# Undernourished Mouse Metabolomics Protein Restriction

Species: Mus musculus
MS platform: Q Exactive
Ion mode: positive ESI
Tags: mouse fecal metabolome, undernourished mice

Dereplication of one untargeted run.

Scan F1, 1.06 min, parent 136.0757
91.0542   100 [C7H7+ (CH3NO lost)]; 136.0756   50 [C8H10NO+ (precursor)]; 119.0491   43 [C8H7O+ (NH3 lost)]; 107.0489   5 [C7H7O+ (CH3N lost)]; 118.0652   4 [C8H8N+ (H2O lost)]; 109.0646   2; 110.0347   1
Ion formula C8H10NO+; adduct and structure open. May be an in-source fragment.

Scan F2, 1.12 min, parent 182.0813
136.0758   100 [C8H10NO+ (CH2O2 lost)]; 123.0441   44 [C7H7O2+ (C2H5NO lost)]; 165.0547   37 [C9H9O3+ (NH3 lost)]; 119.0493   34 [C8H7O+ (CH5NO2 lost)]; 91.0543   23 [C7H7+ (C2H5NO3 lost)]; 147.0442   17 [C9H7O2+ (H2O + NH3 lost)]; 95.0491   10 [C6H7O+ (C3H5NO2 lost)]; 182.0816   4 [C9H12NO3+ (precursor)]; 118.0653   1
Ion formula C9H12NO3+; adduct and structure open. Class: Carboxylic acids and derivatives.

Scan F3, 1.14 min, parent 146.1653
72.0807   100 [C4H10N+ from *CCCCN]; 112.1120   24; 129.1385   11 [C7H17N2+ (NH3 lost)]; 146.1650   11 [C7H20N3+ (precursor)]; 84.0807   8; 75.0916   6 [C3H11N2+ (C4H9N lost)]; 58.0653   5 [C3H8N+ (C4H12N2 lost)]; 86.0600   3; 84.0444   1
spermidine, C7H19N3, [M+H]+, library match (level 2). SMILES NCCCCNCCCN. Class: Organic nitrogen compounds / Organonitrogen compounds.

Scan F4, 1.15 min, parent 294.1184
138.0549   100 [C7H8NO2+ (C4H12O6 lost)]; 126.0549   28 [C6H8NO2+ (C5H12O6 lost)]; 168.0655   23 [C8H10NO3+ (C3H10O5 lost)]; 186.0761   22 [C8H12NO4+ (C3H8O4 lost)]; 144.0655   22 [C6H10NO3+ (C5H10O5 lost)]; 84.0443   18 [C4H6NO+]; 276.1072   15 [C11H18NO7+ (H2O lost)]; 96.0443   14 [C5H6NO+ (C6H14O7 lost)]; 98.0600   9 [C5H8NO+ (C6H12O7 lost)]; 109.0284   5 [C6H5O2+ (C5H15NO6 lost)]; 97.0284   4 [C5H5O2+ (C6H15NO6 lost)]; 84.0806   3; 81.0334   3 [C5H5O+]; 60.0446   3 [C2H6NO+]; 120.0806   2; 72.0807   2; 69.0335   2; 127.0389   2 [C6H7O3+ (C5H13NO5 lost)]; 56.0497   2; 114.0550   2; 99.0441   2 [C5H7O2+ (C6H13NO6 lost)]; 206.1177   2; 80.0494   1 [C5H6N+]; 53.0387   1; 70.0650   1; 72.0446   1; 150.0581   1
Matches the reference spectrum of N-Acetylmuramic Acid. Formula C11H19NO8, ion [M+H]+, structure CC(O)=NC1C(O)OC(CO)C(O)C1OC(C)C(=O)O. Compound class: Organic oxygen compounds > Organooxygen compounds.

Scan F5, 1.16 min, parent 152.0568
152.0566   100 [C5H6N5O+ (precursor)]; 135.0302   21 [C5H3N4O+ (NH3 lost)]; 110.0349   8 [C4H4N3O+ (CH2N2 lost)]; 128.0455   3; 107.0490   2; 134.0603   2; 109.0518   1 [C4H5N4+ (HNCO lost)]; 56.0498   1 [C3H6N+ (C2N4O lost)]; 82.0651   1; 91.9001   1; 69.8793   1; 59.0494   1
Ion formula C5H6N5O+; adduct and structure open. Class: Imidazopyrimidines.

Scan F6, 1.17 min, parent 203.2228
112.1121   100; 129.1386   74 [C7H17N2+ (C3H10N2 lost)]; 86.0964   70; 84.0807   24 [C5H10N+ (C5H17N3 lost)]; 203.2232   16 [C10H27N4+ (precursor)]; 157.0757   10; 58.0654   10 [C3H8N+ (C7H19N3 lost)]; 72.0807   5 [C4H10N+ (C6H17N3 lost)]; 70.0652   4 [C4H8N+ (C6H19N3 lost)]; 69.0699   4; 130.0651   4; 86.0601   2; 90.0547   2; 130.0496   2; 55.9346   2; 88.0869   1; 114.0549   1; 84.0443   1; 148.9770   1; 128.9510   1; 180.1126   1; 55.0544   1; 71.0489   1
Level 3: C10H26N4 | [M+H]+ | Spermine or isomer | NCCCNCCCCNCCCN. Class: Organic nitrogen compounds > Organonitrogen compounds.

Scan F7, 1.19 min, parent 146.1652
72.0808   100 [C4H10N+ from *CCCCN]; 112.1121   24; 129.1386   11 [C7H17N2+ (NH3 lost)]; 146.1652   10 [C7H20N3+ (precursor)]; 84.0808   7; 75.0917   6 [C3H11N2+ (C4H9N lost)]; 58.0654   6 [C3H8N+ (C4H12N2 lost)]; 86.0601   3; 118.0654   1; 123.9644   1; 84.0443   1; 87.0441   1
Putatively spermidine (C7H19N3, [M+H]+): NCCCCNCCCN. Compound class: Organic nitrogen compounds > Organonitrogen compounds.

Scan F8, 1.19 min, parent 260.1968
84.0808   100 [C5H10N+ (C7H16N2O3 lost)]; 260.1968   27 [C12H26N3O3+ (precursor)]; 72.0808   12; 129.1024   10 [C6H13N2O+ (C6H13NO2 lost)]; 143.1177   8; 86.0965   8 [C5H12N+ (C7H14N2O3 lost)]; 243.1702   7 [C12H23N2O3+ (NH3 lost)]; 147.1129   6 [C6H15N2O2+ (C6H11NO lost)]; 171.1133   3; 130.0867   2 [C6H12NO2+ (C6H14N2O lost)]; 113.0598   2; 147.0758   2 [C5H11N2O3+ (C7H15N lost)]; 101.1074   1 [C5H13N2+ (C7H13NO3 lost)]; 56.0498   1 [C3H6N+]
C12H25N3O3, seen as [M+H]+. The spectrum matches H-Lys-Leu-OH, CC(C)CC(NC(=O)C(N)CCCCN)C(=O)O (MSI level 2). Could also be Lysyl-Isoleucine (CCC(C)C(NC(=O)C(N)CCCCN)C(=O)O). Class: Carboxylic acids and derivatives.

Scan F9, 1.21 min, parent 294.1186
138.0549   100 [C7H8NO2+ (C4H12O6 lost)]; 126.0549   30 [C6H8NO2+ (C5H12O6 lost)]; 168.0654   23 [C8H10NO3+ (C3H10O5 lost)]; 186.0760   22 [C8H12NO4+ (C3H8O4 lost)]; 144.0655   20 [C6H10NO3+ (C5H10O5 lost)]; 84.0443   18 [C4H6NO+]; 96.0443   16 [C5H6NO+ (C6H14O7 lost)]; 276.1073   15 [C11H18NO7+ (H2O lost)]; 98.0600   10 [C5H8NO+ (C6H12O7 lost)]; 84.0807   6; 97.0284   5 [C5H5O2+ (C6H15NO6 lost)]; 109.0283   4 [C6H5O2+ (C5H15NO6 lost)]; 120.0806   4; 81.0336   3 [C5H5O+]; 69.0335   3; 99.0440   2 [C5H7O2+ (C6H13NO6 lost)]; 70.0652   2; 127.0391   2 [C6H7O3+ (C5H13NO5 lost)]; 72.0808   2; 80.0493   2 [C5H6N+]; 60.0446   2 [C2H6NO+]; 56.0498   2; 86.0961   2; 130.0495   2; 206.1183   1; 53.0388   1; 147.0762   1; 68.0495   1
Putatively N-Acetylmuramic Acid (C11H19NO8, [M+H]+): CC(O)=NC1C(O)OC(CO)C(O)C1OC(C)C(=O)O. Class: Organic oxygen compounds > Organooxygen compounds.

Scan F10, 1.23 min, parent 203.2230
112.1120   100; 86.0963   92; 129.1385   81 [C7H17N2+ (C3H10N2 lost)]; 84.0807   28 [C5H10N+ (C5H17N3 lost)]; 203.2230   17 [C10H27N4+ (precursor)]; 157.0758   14; 58.0653   11 [C3H8N+ (C7H19N3 lost)]; 72.0808   8 [C4H10N+ (C6H17N3 lost)]; 130.0650   8; 69.0698   7; 70.0651   6 [C4H8N+ (C6H19N3 lost)]; 88.0867   2; 148.9773   2; 86.0600   1; 97.1009   1; 128.9516   1; 90.0548   1; 55.9347   1; 116.0698   1; 124.9477   1; 130.9668   1
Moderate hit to Spermine, C(N)CCNCCCCNCCCN; C10H26N4 as [M+H]+. The formula is firmer than the structure. Class: Organic nitrogen compounds > Organonitrogen compounds.

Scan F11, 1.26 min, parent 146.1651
72.0807   100 [C4H10N+ from *CCCCN]; 112.1120   23; 129.1385   11 [C7H17N2+ (NH3 lost)]; 146.1651   10 [C7H20N3+ (precursor)]; 84.0807   7; 75.0916   7 [C3H11N2+ (C4H9N lost)]; 58.0653   6 [C3H8N+ (C4H12N2 lost)]; 86.0599   2; 118.0648   1; 123.9645   1; 84.0445   1
Level 2: spermidine | C7H19N3 | [M+H]+ | NCCCCNCCCN. (Organonitrogen compounds)

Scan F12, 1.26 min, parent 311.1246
70.0651   100 [C4H8N+]; 136.0757   91 [C8H10NO+ tyrosine immonium]; 84.0444   69 [C4H6NO+]; 182.0810   62 [C9H12NO3+ from *NC(Cc1ccc(O)cc1)C(=O)O]; 165.0545   53 [C9H9O3+ from *C(Cc1ccc(O)cc1)C(=O)O]; 213.1231   36 [C10H17N2O3+ (C4H2O3 lost)]; 123.0441   34 [C7H7O2+ (C7H12N2O4 lost)]; 119.0492   29 [C8H7O+ (C6H12N2O5 lost)]; 98.0601   20 [C5H8NO+]; 214.1265   18; 116.0705   16 [C5H10NO2+ (C9H9NO4 lost)]; 71.0684   15; 147.0444   14 [C9H7O2+ (C5H12N2O4 lost)]; 311.1221   13 [C14H19N2O6+ (precursor)]; 86.0963   11 [C5H12N+]; 91.0544   11 [C7H7+ benzyl/tropylium]; 202.0861   9 [C12H12NO2+ (C2H7NO4 lost)]; 126.0554   9 [C6H8NO2+ (C8H11NO4 lost)]; 130.0497   7 [C5H8NO3+ from *C(=O)CCC(N)C(=O)O]; 294.0984   7 [C14H16NO6+ (NH3 lost)]; 195.1127   6 [C10H15N2O2+ (C4H4O4 lost)]; 56.0497   6 [C3H6N+]; 293.1114   6; 180.0890   5; 248.0920   5 [C13H14NO4+ (CH5NO2 lost)]; 293.2135   5; 244.7725   5
Best structure, with high confidence: Glutamyltyrosine, NC(CCC(=O)NC(Cc1ccc(O)cc1)C(=O)O)C(=O)O (C14H18N2O6, [M+H]+). Class: Carboxylic acids and derivatives.
Chance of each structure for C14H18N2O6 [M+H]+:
  Glutamyltyrosine, NC(CCC(=O)NC(Cc1ccc(O)cc1)C(=O)O)C(=O)O: 0.95
  other: 0.05
